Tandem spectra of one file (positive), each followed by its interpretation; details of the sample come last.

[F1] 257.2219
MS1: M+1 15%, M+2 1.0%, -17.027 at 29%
240.1956; 999 C14H26NO2+ (loss of NH3)
222.1850; 260 C14H24NO+ (loss of H2O + NH3)
212.2007; 75 C13H26NO+ (loss of CH3NO)
195.1741; 57 C13H23O+ (loss of CH6N2O)
194.1902; 252 C13H24N+ (loss of CH5NO2)
177.1637; 96 C13H21+ (loss of CH8N2O2)
121.1013; 44 C9H13+ (loss of C5H16N2O2)
95.0859; 57 C7H11+ (loss of C7H18N2O2)
Result: Ion C14H29N2O2+, likely [M+H]+ of C14H28N2O2; structure open. Likely class: Fatty Acyls. Retention time: 0.6 min. Collision energy 30.
Structure candidates, most likely first: tetradecanediamide, NC(=O)CCCCCCCCCCCCC(N)=O as [M+H]+ 44%; 13-cyanotridecanoic acid, N#CCCCCCCCCCCCCC(=O)O as [M+NH4]+ 7%; none of these 49%

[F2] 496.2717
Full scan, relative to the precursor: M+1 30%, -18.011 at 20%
496.2703; 75 precursor
478.2613; 144 C26H40NO5S+ (loss of H2O)
460.2509; 229 C26H38NO4S+ (loss of 2 H2O)
371.2576; 82 C24H35O3+ (loss of C2H7NO3S)
353.2470; 423 C24H33O2+ (loss of C2H9NO4S)
335.2365; 999 C24H31O+ (loss of C2H11NO5S)
317.2260; 372 C24H29+ (loss of C2H13NO6S)
307.2415; 79 C23H31+ (loss of C3H11NO6S)
253.1583; 186 C18H21O+
241.1584; 41 C17H21O+
235.1478; 104 C18H19+
227.1427; 225 C16H19O+
225.1635; 50 C17H21+
209.1323; 76 C16H17+
208.0637; 77 C7H14NO4S+
199.1479; 62 C15H19+
159.1166; 43 C12H15+
126.0220; 533 C2H8NO3S+
Result: Ion formula C26H42NO6S+; adduct and structure open. Likely class: Steroids and steroid derivatives. Retention time: 0.6 min. Collision energy 30.

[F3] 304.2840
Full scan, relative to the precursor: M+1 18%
304.2836; 999 precursor
286.2735; 27 C17H36NO2+ (loss of H2O)
256.2632; 309 C16H34NO+ (loss of CH4O2)
212.2370; 68 C14H30N+ (loss of C3H8O3)
122.0813; 184 C4H12NO3+ (loss of C13H26)
118.0863; 30 C5H12NO2+ (loss of C12H26O)
91.0547; 66 C7H7+
88.0761; 17 C4H10NO+
86.0605; 18 C4H8NO+
85.1016; 24 C6H13+
74.0606; 82 C3H8NO+
71.0861; 33 C5H11+
58.0658; 61 C3H8N+
57.0705; 43 C4H9+
56.0502; 39 C3H6N+
Result: Ion formula C17H38NO3+; adduct and structure open. Likely class: Organonitrogen compounds. Retention time: 0.6 min. Collision energy 30.

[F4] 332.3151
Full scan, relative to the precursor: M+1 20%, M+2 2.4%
332.3155; 999 precursor
314.3047; 35 C19H40NO2+ (loss of H2O)
284.2944; 351 C18H38NO+ (loss of CH4O2)
240.2683; 172 C16H34N+ (loss of C3H8O3)
122.0813; 173 C4H12NO3+
118.0864; 41 C5H12NO2+
91.0547; 132 C7H7+
88.0761; 26 C4H10NO+
86.0605; 17 C4H8NO+
85.1017; 23 C6H13+
74.0606; 71 C3H8NO+
71.0861; 33 C5H11+
58.0658; 85 C3H8N+
57.0705; 35 C4H9+
56.0501; 32 C3H6N+
Result: Ion formula C19H42NO3+; adduct and structure open. Likely class: Organonitrogen compounds. Retention time: 0.6 min. Collision energy 30.

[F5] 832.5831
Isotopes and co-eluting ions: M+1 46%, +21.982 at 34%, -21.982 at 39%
184.0732; 999 C5H15NO4P+
86.0969; 68 C5H12N+
Result: [M+H]+ of PC 40:7, C48H82NO8P (rule-based lipid annotation). Retention time: 0.7 min. Collision energy 30.

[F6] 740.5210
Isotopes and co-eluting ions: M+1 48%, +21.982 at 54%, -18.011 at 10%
599.5026; 295 C39H67O4+ (loss of C2H8NO4P)
367.2841; 90 C22H39O4+
330.2786; 99 C22H36NO+
313.2734; 999 C19H37O3+
239.2368; 116 C16H31O+
203.1793; 163 C15H23+
171.1167; 48 C13H15+
161.1324; 54 C12H17+
157.1011; 55 C12H13+
147.1167; 77 C11H15+
145.1012; 43 C11H13+
137.1325; 63 C10H17+
135.1168; 55 C10H15+
133.1011; 187 C10H13+
131.0855; 91 C10H11+
123.1169; 138 C9H15+
121.1013; 120 C9H13+
119.0857; 221 C9H11+
117.0700; 84 C9H9+
109.1014; 214 C8H13+
107.0858; 95 C8H11+
105.0702; 152 C8H9+
97.1016; 99 C7H13+
95.0860; 419 C7H11+
93.0703; 138 C7H9+
91.0547; 199 C7H7+
89.0601; 45
85.1017; 200 C6H13+
83.0861; 183 C6H11+
81.0704; 319 C6H9+
79.0548; 103 C6H7+
71.0861; 269 C5H11+
69.0705; 116 C5H9+
67.0549; 193 C5H7+
57.0706; 275 C4H9+
55.0549; 54 C4H7+
Result: Ion formula C41H75NO8P+; adduct and structure open. Likely class: Glycerophospholipids. Retention time: 0.7 min. Collision energy 30.

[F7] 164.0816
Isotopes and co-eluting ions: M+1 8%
123.0555; 999 C6H7N2O+ (loss of C2H3N)
Result: Ion formula C8H10N3O+; adduct and structure open. Retention time: 0.7 min. Collision energy 30.

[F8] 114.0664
114.0665; 999 precursor
104.0822; 10
97.0652; 12
96.0812; 35
86.0718; 134 C3H8N3+ (loss of CO)
79.0548; 33
72.0814; 18
72.0450; 16 C3H6NO+ (loss of CH2N2)
69.0705; 26
68.0501; 11
58.0658; 50 C3H8N+ (loss of CN2O)
Result: Ion formula C4H8N3O+; adduct and structure open. Retention time: 0.7 min. Collision energy 30.
Structure candidates, most likely first: Creatinine, CN1CC(=O)NC1=N as [M+H]+ 15%; 2-carbamimidamidopropanoic acid, CC(NC(=N)N)C(=O)O as [M+H-H2O]+ 9%; Creatine, CN(CC(=O)O)C(=N)N as [M+H-H2O]+ 7%; none of these 69%

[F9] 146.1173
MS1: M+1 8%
146.1173; 228 precursor
86.0969; 999 C5H12N+ (loss of C2H4O2)
Result: Ion formula C7H16NO2+; adduct and structure open. Likely class: Carboxylic acids and derivatives. Retention time: 0.8 min. Collision energy 30.

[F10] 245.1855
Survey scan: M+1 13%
146.1175; 783 C7H16NO2+ (loss of C5H9NO)
86.0969; 268 C5H12N+ (loss of C7H13NO3)
72.0814; 999 C4H10N+ (loss of C8H15NO3)
55.0549; 45 C4H7+ (loss of C8H18N2O3)
Result: Ion C12H25N2O3+, likely [M+H]+ of C12H24N2O3; structure open. Likely class: Carboxylic acids and derivatives. Retention time: 0.8 min. Collision energy 30.

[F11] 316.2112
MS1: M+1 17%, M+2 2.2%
316.2114; 322 precursor
128.1069; 42 C7H14NO+ (loss of C9H16O4)
123.1169; 257 C9H15+ (loss of C7H15NO5)
102.0917; 999 C5H12NO+
62.0607; 61 C2H8NO+
Result: Ion C16H30NO5+, likely [M+H]+ of C16H29NO5; structure open. Likely class: Fatty Acyls. Retention time: 0.8 min. Collision energy 30.
Structure candidates for C16H29NO5 [M+H]+, most likely first: COC(=O)CCC(=O)OCCN1C(C)(C)CC(O)CC1(C)C 11%; CC1(C)CC(OC(=O)CCCC(=O)O)CC(C)(C)N1CCO (in silico) 3%; COC(=O)CCC(=O)OC1CC(C)(C)N(CCO)C(C)(C)C1 (in silico) 3%; none of these 83%

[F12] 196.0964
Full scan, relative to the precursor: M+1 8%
196.0966; 55 precursor
179.0700; 350 C10H11O3+ (loss of NH3)
147.0439; 127 C9H7O2+ (loss of CH7NO)
137.0596; 416 C8H9O2+ (loss of C2H5NO)
136.0756; 999 C8H10NO+ tyrosine immonium
119.0492; 98 C8H7O+ (loss of C2H7NO2)
90.0635; 94
89.0601; 101
Result: Level 2: Tyrosine methyl ester | C10H13NO3 | [M+H]+ | COC(=O)C(N)Cc1ccc(O)cc1. Belongs to Carboxylic acids and derivatives. Retention time: 0.8 min. Collision energy 30.

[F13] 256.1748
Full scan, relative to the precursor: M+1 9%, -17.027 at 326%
239.1486; 256 C10H23O6+ (loss of NH3)
195.1225; 46 C8H19O5+ (piece *OCCOCCOCCOCCO)
177.1119; 103 C8H17O4+ (piece *CCOCCOCCOCCO)
151.0964; 55 C6H15O4+ (piece *OCCOCCOCCO)
133.0859; 715 C6H13O3+ (piece *CCOCCOCCO)
130.0862; 54
112.0508; 95
89.0602; 999 C4H9O2+ (piece *CCOCCO)
Result: pentaethylene glycol, OCCOCCOCCOCCOCCO; C10H22O6, [M+NH4]+. No standard was run. Likely class: Organooxygen compounds. Retention time: 0.9 min. Collision energy 30.
Structure candidates for C10H22O6 [M+NH4]+, most likely first: pentaethylene glycol, OCCOCCOCCOCCOCCO 91%; none of these 9%

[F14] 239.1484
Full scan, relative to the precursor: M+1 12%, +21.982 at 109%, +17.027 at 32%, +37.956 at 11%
198.1276; 77
133.0859; 292 C6H13O3+ (loss of C4H10O3)
91.0547; 100 C7H7+ (loss of C3H16O6)
89.0602; 999 C4H9O2+ (loss of C6H14O4)
Result: Ion formula C10H23O6+; adduct and structure open. Likely class: Organooxygen compounds. May be an in-source fragment of F13. Retention time: 0.9 min. Collision energy 30.

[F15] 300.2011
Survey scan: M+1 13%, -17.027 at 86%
283.1749; 106 C12H27O7+ (loss of NH3)
282.2787; 55
177.1120; 130
136.0617; 123
133.0859; 642 C6H13O3+ (piece *CCOCCOCCO)
130.0862; 65
89.0602; 999 C4H9O2+ (piece *CCOCCO)
Result: Hexaethylene glycol, OCCOCCOCCOCCOCCOCCO; C12H26O7, [M+NH4]+. No standard was run. Likely class: Organooxygen compounds. Retention time: 0.9 min. Collision energy 30.
Structure candidates for C12H26O7 [M+NH4]+, most likely first: Hexaethylene glycol, OCCOCCOCCOCCOCCOCCO 93%; none of these 7%

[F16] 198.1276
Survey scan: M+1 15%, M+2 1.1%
198.1276; 156 precursor
181.1010; 91 C14H13+ (loss of NH3)
106.0654; 41 C7H8N+ (loss of C7H8)
91.0547; 999 C7H7+ (loss of C7H9N)
Result: Ion formula C14H16N+; adduct and structure open. Likely class: Benzene and substituted derivatives. Retention time: 0.9 min. Collision energy 30.

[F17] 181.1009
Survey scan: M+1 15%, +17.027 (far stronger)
181.1009; 999 precursor
179.0853; 72
166.0775; 481 C13H10+•
165.0697; 145 C13H9+ (loss of CH4)
153.0696; 63 C12H9+ (loss of C2H4)
141.0697; 28 C11H9+ (loss of C3H4)
98.9757; 44
Result: Ion formula C14H13+; adduct and structure open. Retention time: 1.0 min. Collision energy 30.

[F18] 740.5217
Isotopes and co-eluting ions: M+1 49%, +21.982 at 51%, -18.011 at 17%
599.5024; 337 C39H67O4+ (loss of C2H8NO4P)
367.2839; 85 C22H39O4+
330.2787; 93 C22H36NO+
313.2733; 999 C19H37O3+
239.2366; 97 C16H31O+
203.1793; 178 C15H23+
175.1479; 55 C13H19+
171.1165; 51 C13H15+
161.1323; 57 C12H17+
147.1167; 101 C11H15+
145.1011; 53 C11H13+
137.1323; 65 C10H17+
135.1168; 74 C10H15+
133.1012; 189 C10H13+
131.0855; 88 C10H11+
123.1169; 144 C9H15+
121.1013; 114 C9H13+
119.0857; 234 C9H11+
117.0700; 86 C9H9+
109.1014; 252 C8H13+
107.0858; 109 C8H11+
105.0702; 169 C8H9+
97.1016; 109 C7H13+
97.0652; 48 C6H9O+
95.0860; 442 C7H11+
93.0703; 176 C7H9+
91.0547; 225 C7H7+
85.1017; 207 C6H13+
83.0860; 178 C6H11+
81.0704; 332 C6H9+
79.0548; 121 C6H7+
71.0861; 264 C5H11+
69.0705; 145 C5H9+
67.0549; 221 C5H7+
57.0706; 272 C4H9+
55.0549; 61 C4H7+
Result: Fragments are those of a phosphatidylethanolamine. Mass fits PE 36:4, C41H74NO8P, as [M+H]+. Retention time: 1.1 min. Collision energy 30.

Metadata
Sample origin: Mus musculus
Acquired on: Thermo Q Exactive HF-X Orbitrap
Extract: acetonitrile/methanol/water 4/4/2
Method: HILIC positive mode
Material: Liver
Treatment: fed (control)
Genotype: wild type
This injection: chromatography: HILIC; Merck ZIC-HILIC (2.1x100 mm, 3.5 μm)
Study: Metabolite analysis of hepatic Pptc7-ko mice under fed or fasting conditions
